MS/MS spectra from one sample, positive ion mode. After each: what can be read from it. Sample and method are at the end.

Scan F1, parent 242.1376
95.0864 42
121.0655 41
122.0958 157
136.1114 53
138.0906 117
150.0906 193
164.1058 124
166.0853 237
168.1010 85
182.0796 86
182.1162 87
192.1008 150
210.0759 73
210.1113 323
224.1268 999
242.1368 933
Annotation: Ion C12H20NO4+, likely [M+H]+ of C12H19NO4; structure open. (p = 0.91). Elutes at 236 s.
Annotated peaks: 122.0958 = C8H12N+; 136.1114 = C9H14N+; 138.0906 = C8H12NO+; 150.0906 = C9H12NO+; 164.1058 = C10H14NO+; 166.0853 = C9H12NO2+; 168.1010 = C9H14NO2+; 182.0796 = C9H12NO3+; 182.1162 = C10H16NO2+; 192.1008 = C11H14NO2+; 210.1113 = C11H16NO3+; 224.1268 = C12H18NO3+; 242.1368 = C12H20NO4+ precursor

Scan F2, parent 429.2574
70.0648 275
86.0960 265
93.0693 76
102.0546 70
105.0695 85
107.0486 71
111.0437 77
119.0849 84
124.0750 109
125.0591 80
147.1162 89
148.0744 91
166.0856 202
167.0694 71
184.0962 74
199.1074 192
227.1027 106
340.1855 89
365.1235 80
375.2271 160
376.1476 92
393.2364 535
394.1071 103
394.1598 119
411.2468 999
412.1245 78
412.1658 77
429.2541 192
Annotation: Ion C21H37N2O7+, likely [M+H]+ of C21H36N2O7; structure open. (p = 0.82). Elutes at 234 s.
Annotated peaks: 70.0648 = C4H8N+; 86.0960 = C5H12N+; 93.0693 = C7H9+; 102.0546 = C4H8NO2+; 105.0695 = C8H9+; 107.0486 = C7H7O+; 111.0437 = C6H7O2+; 119.0849 = C9H11+; 124.0750 = C7H10NO+; 125.0591 = C7H9O2+; 147.1162 = C11H15+; 148.0744 = C9H10NO+; 166.0856 = C9H12NO2+; 167.0694 = C9H11O3+; 184.0962 = C9H14NO3+; 199.1074 = C9H15N2O3+; 393.2364 = C21H33N2O5+; 411.2468 = C21H35N2O6+; 429.2541 = C21H37N2O7+ precursor

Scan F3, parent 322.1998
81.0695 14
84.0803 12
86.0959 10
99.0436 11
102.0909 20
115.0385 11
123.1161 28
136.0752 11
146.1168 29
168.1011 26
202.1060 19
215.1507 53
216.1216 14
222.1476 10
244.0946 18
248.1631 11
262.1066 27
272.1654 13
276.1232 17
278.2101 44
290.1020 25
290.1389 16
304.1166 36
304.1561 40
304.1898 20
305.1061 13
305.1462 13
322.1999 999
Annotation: The ion is C18H28NO4+. (p = 0.99). Elutes at 237 s.
Annotated peaks: 81.0695 = C6H9+; 84.0803 = C5H10N+; 86.0959 = C5H12N+; 99.0436 = C5H7O2+; 102.0909 = C5H12NO+; 115.0385 = C5H7O3+; 123.1161 = C9H15+; 136.0752 = C8H10NO+; 146.1168 = C7H16NO2+; 168.1011 = C9H14NO2+; 202.1060 = C9H16NO4+; 216.1216 = C10H18NO4+; 222.1476 = C13H20NO2+; 248.1631 = C15H22NO2+; 278.2101 = C17H28NO2+; 304.1898 = C18H26NO3+; 322.1999 = C18H28NO4+ precursor

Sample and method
Source given for the study: environmental samples
Preparation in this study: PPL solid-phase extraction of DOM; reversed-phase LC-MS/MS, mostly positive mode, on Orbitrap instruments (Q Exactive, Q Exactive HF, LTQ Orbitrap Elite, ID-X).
Method: laboratory 30
Extract: PPL solid-phase extraction
Material: algae extract 15% in marine DOM
Dataset: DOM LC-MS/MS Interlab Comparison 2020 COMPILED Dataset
